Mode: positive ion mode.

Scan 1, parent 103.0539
strong (>30%): 103.055 [C8H7+ (precursor)] 77.039 [C6H5+ (loss of C2H2)]
medium (5-30%): 95.049 78.042
Annotation: The ion is C8H7+. Elutes at 196 s.

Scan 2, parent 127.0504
strong (>30%): 127.051 [C5H7N2O2+ (precursor)] 110.024 [C5H4NO2+ (loss of NH3)]
medium (5-30%): 109.040 [C5H5N2O+ (loss of H2O)] 84.044 [C4H6NO+ (loss of HNCO)] 84.960 82.028 [C4H4NO+ (loss of CH3NO)]
Annotation: The ion is C5H7N2O2+. Elutes at 281 s.

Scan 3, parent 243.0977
strong (>30%): 127.051 [C5H7N2O2+]
medium (5-30%): 117.055 [C5H9O3+] 110.024 [C5H4NO2+] 99.044 [C5H7O2+] 109.040 [C5H5N2O+] 128.055
Annotation: Putatively Thymidine (C10H14N2O5, [M+H]+): Cc1cn(C2CC(O)C(CO)O2)c(=O)nc1O. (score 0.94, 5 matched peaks). Elutes at 282 s.

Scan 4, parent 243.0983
strong (>30%): 127.050 [C5H7N2O2+]
medium (5-30%): 110.024 [C5H4NO2+] 117.055 [C5H9O3+] 99.044 [C5H7O2+] 128.054 109.040 [C5H5N2O+]
Annotation: Thymidine, C10H14N2O5, [M+H]+, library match (level 2). SMILES Cc1cn(C2CC(O)C(CO)O2)c(=O)nc1O Isomers are not excluded. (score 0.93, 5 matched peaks). Elutes at 283 s.

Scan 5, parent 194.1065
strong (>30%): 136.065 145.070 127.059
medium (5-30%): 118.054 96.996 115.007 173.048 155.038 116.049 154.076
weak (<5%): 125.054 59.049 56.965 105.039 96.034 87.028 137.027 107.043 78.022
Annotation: No annotation. Elutes at 295 s.

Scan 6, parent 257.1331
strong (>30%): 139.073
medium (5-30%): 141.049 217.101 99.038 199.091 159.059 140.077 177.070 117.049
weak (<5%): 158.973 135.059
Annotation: Unassigned. Elutes at 296 s.

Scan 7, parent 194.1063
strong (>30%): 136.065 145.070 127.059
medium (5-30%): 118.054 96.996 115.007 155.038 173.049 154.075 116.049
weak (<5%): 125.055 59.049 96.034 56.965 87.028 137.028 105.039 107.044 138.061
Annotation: Not annotated. Elutes at 297 s.

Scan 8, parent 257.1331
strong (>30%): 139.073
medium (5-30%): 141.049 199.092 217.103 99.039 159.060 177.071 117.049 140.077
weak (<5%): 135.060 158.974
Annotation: Unknown. Elutes at 299 s.

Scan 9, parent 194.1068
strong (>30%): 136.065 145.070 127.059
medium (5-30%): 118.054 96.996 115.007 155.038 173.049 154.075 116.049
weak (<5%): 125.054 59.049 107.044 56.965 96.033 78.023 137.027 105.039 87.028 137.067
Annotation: Unknown. Elutes at 300 s.

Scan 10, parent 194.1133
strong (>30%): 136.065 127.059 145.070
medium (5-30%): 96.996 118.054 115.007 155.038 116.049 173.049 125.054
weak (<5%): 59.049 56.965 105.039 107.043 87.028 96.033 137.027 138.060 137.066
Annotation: Unassigned. Elutes at 304 s.

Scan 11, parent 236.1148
strong (>30%): 152.057 [C5H6N5O+ (loss of C5H8O)]
medium (5-30%): 135.031 [C5H3N4O+] 110.035 [C4H4N3O+] 236.115 [C10H14N5O2+ (precursor)] 153.060 198.930 216.943
Annotation: Ion C10H14N5O2+, likely [M+H]+ of C10H13N5O2; structure open. Elutes at 314 s.
Structure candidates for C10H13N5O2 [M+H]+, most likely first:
3-methyl-N-(6-oxo-1,7-dihydropurin-2-yl)butanamide, CC(C)CC(=O)Nc1nc2nc[nH]c2c(=O)[nH]1 (0.18)
N-(6-oxo-1,7-dihydropurin-2-yl)pentanamide, CCCCC(=O)Nc1nc2nc[nH]c2c(=O)[nH]1 (0.06)
6-(tetrahydrofuran-2-ylmethoxy)-9H-purin-2-amine, Nc1nc(OCC2CCCO2)c2nc[nH]c2n1 (0.04)
not listed (0.72)

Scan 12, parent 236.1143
strong (>30%): 152.057 [C5H6N5O+ (loss of C5H8O)]
medium (5-30%): 135.030 [C5H3N4O+] 110.035 [C4H4N3O+] 153.060 236.115 [C10H14N5O2+ (precursor)]
weak (<5%): 153.041 198.930
Annotation: Ion C10H14N5O2+, likely [M+H]+ of C10H13N5O2; structure open. Likely class: Imidazopyrimidines. Elutes at 316 s.
Structure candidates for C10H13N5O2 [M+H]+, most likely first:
3-methyl-N-(6-oxo-1,7-dihydropurin-2-yl)butanamide, CC(C)CC(=O)Nc1nc2nc[nH]c2c(=O)[nH]1 (0.18)
N-(6-oxo-1,7-dihydropurin-2-yl)pentanamide, CCCCC(=O)Nc1nc2nc[nH]c2c(=O)[nH]1 (0.06)
6-(tetrahydrofuran-2-ylmethoxy)-9H-purin-2-amine, Nc1nc(OCC2CCCO2)c2nc[nH]c2n1 (0.04)
not listed (0.72)

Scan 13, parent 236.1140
strong (>30%): 152.057 [C5H6N5O+ (loss of C5H8O)]
medium (5-30%): 135.030 [C5H3N4O+] 110.035 [C4H4N3O+] 236.114 [C10H14N5O2+ (precursor)] 153.059
weak (<5%): 153.041
Annotation: Ion C10H14N5O2+, likely [M+H]+ of C10H13N5O2; structure open. Elutes at 319 s.
Structure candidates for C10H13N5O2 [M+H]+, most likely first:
3-methyl-N-(6-oxo-1,7-dihydropurin-2-yl)butanamide, CC(C)CC(=O)Nc1nc2nc[nH]c2c(=O)[nH]1 (0.18)
N-(6-oxo-1,7-dihydropurin-2-yl)pentanamide, CCCCC(=O)Nc1nc2nc[nH]c2c(=O)[nH]1 (0.06)
6-(tetrahydrofuran-2-ylmethoxy)-9H-purin-2-amine, Nc1nc(OCC2CCCO2)c2nc[nH]c2n1 (0.04)
not listed (0.72)

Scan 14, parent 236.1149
strong (>30%): 152.057 [C5H6N5O+ (loss of C5H8O)]
medium (5-30%): 135.030 [C5H3N4O+] 110.035 [C4H4N3O+] 236.115 [C10H14N5O2+ (precursor)] 153.060
weak (<5%): 153.041
Annotation: The ion is C10H14N5O2+. Elutes at 320 s.

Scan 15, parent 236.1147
strong (>30%): 152.057 [C5H6N5O+ (loss of C5H8O)]
medium (5-30%): 135.030 [C5H3N4O+] 110.035 [C4H4N3O+] 236.115 [C10H14N5O2+ (precursor)] 153.060
weak (<5%): 153.041
Annotation: The ion is C10H14N5O2+. Elutes at 322 s.

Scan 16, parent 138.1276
strong (>30%): 138.128 [C9H16N+ (precursor)] 121.102 [C9H13+ (loss of NH3)]
medium (5-30%): 93.070 [C7H9+ (loss of C2H7N)] 79.054 [C6H7+ (loss of C3H9N)] 96.081 [C6H10N+ (loss of C3H6)]
weak (<5%): 77.038 122.105 80.049 [C5H6N+ (loss of C4H10)] 105.070 82.066 [C5H8N+ (loss of C4H8)] 81.070 [C6H9+ (loss of C3H7N)] 91.054 94.065 [C6H8N+ (loss of C3H8)]
Annotation: The ion is C9H16N+. Elutes at 328 s.

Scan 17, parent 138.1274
strong (>30%): 138.128 [C9H16N+ (precursor)] 121.101 [C9H13+ (loss of NH3)]
medium (5-30%): 93.070 [C7H9+ (loss of C2H7N)] 96.081 [C6H10N+ (loss of C3H6)] 79.054 [C6H7+ (loss of C3H9N)] 105.070
weak (<5%): 82.065 [C5H8N+ (loss of C4H8)] 122.097 [C8H12N+ (loss of CH4)] 81.070 [C6H9+ (loss of C3H7N)] 77.039 91.053 80.049 [C5H6N+ (loss of C4H10)] 108.080 [C7H10N+ (loss of C2H6)]
Annotation: Ion C9H16N+, likely [M+H]+ of C9H15N; structure open. Elutes at 330 s.

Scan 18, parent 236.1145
strong (>30%): 152.057 [C5H6N5O+ (loss of C5H8O)]
medium (5-30%): 236.115 [C10H14N5O2+ (precursor)] 135.030 [C5H3N4O+] 110.035 [C4H4N3O+] 153.060
weak (<5%): 153.041
Annotation: The ion is C10H14N5O2+. Likely class: Imidazopyrimidines. Elutes at 344 s.

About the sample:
Listed for the study as a whole: Alphaproteobacteria, Gammaproteobacteria, Epsilonproteobacteria, Rubrobacteridae
MS platform: maXis
Run details: material: bacterial cells; method: C18 reversed phase, positive ESI, maXis QToF; extract: acetone extract of biomass
Dataset: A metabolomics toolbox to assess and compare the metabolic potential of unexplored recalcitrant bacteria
